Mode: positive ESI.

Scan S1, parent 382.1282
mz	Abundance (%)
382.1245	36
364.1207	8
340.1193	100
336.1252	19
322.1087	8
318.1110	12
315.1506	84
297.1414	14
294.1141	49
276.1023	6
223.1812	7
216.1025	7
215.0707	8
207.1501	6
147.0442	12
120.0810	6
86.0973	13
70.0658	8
The ion is C21H20NO6+. (p = 0.98). Elutes at 9.6 min.
Annotated peaks: 364.1207 C21H18NO5+; 340.1193 C19H18NO5+; 336.1252 C20H18NO4+; 322.1087 C19H16NO4+; 318.1110 C17H18O6+•; 294.1141 C18H16NO3+; 276.1023 C18H14NO2+; 216.1025 C13H14NO2+; 215.0707 C13H11O3+; 147.0442 C9H7O2+; 120.0810 C8H10N+; 86.0973 C5H12N+; 70.0658 C4H8N+

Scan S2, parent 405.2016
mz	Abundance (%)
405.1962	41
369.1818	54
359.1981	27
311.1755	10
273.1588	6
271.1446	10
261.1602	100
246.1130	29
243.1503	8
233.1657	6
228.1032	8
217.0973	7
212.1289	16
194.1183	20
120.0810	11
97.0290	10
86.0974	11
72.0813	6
The ion is C21H29N2O6+. Likely class: Carboxylic acids and derivatives. (p = 0.99). Elutes at 9.6 min.
Annotated peaks: 369.1818 C21H25N2O4+; 359.1981 C20H27N2O4+; 271.1446 C16H19N2O2+; 261.1602 C15H21N2O2+; 246.1130 C14H16NO3+; 243.1503 C15H19N2O+; 233.1657 C14H21N2O+; 228.1032 C14H14NO2+; 217.0973 C12H13N2O2+; 212.1289 C11H18NO3+; 194.1183 C11H16NO2+; 120.0810 C8H10N+; 97.0290 C5H5O2+; 86.0974 C5H12N+; 72.0813 C4H10N+

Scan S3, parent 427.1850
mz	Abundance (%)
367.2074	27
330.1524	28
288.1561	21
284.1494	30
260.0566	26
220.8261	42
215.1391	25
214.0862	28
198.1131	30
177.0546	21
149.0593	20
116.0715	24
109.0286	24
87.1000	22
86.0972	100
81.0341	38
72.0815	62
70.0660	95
The ion is C21H28N2NaO6+. Another ion of the same compound would help confirm this. (p = 0.93). Elutes at 9.6 min.
Annotated peaks: 260.0566 C13H10NO5+; 215.1391 C10H19N2O3+; 214.0862 C13H12NO2+; 198.1131 C10H16NO3+; 177.0546 C10H9O3+; 116.0715 C5H10NO2+; 109.0286 C6H5O2+; 86.0972 C5H12N+; 81.0341 C5H5O+; 72.0815 C4H10N+; 70.0660 C4H8N+

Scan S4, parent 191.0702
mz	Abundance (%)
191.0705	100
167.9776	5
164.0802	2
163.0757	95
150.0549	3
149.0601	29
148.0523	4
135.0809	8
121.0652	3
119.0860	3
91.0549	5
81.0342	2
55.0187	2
The ion is C11H11O3+. (p = 1.00). Elutes at 9.7 min.
Annotated peaks: 191.0705 precursor; 163.0757 C10H11O2+; 149.0601 C9H9O2+; 135.0809 C9H11O+; 91.0549 C7H7+

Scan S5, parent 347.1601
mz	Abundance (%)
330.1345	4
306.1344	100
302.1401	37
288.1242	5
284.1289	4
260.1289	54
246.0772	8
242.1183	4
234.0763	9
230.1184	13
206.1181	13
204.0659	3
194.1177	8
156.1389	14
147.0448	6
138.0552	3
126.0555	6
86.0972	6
The ion is C18H23N2O5+. (p = 0.98). Elutes at 9.7 min.
Annotated peaks: 306.1344 C16H20NO5+; 302.1401 C17H20NO4+; 288.1242 C16H18NO4+; 284.1289 C17H18NO3+; 260.1289 C15H18NO3+; 246.0772 C13H12NO4+; 242.1183 C15H16NO2+; 234.0763 C12H12NO4+; 230.1184 C14H16NO2+; 206.1181 C12H16NO2+; 194.1177 C11H16NO2+; 156.1389 C9H18NO+; 147.0448 C9H7O2+; 126.0555 C6H8NO2+; 86.0972 C5H12N+

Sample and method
Source given for the study: cereal vinegar sediment (food)
Mass spectrometer: Q Exactive HF-X
Preparation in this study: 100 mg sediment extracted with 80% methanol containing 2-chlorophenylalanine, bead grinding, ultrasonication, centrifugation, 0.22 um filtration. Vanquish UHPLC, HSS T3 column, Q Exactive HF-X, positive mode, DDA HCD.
Sample: method: positive mode, HSS T3, Q Exactive HF-X; material: cereal vinegar sediment; extract: 80% methanol
Title: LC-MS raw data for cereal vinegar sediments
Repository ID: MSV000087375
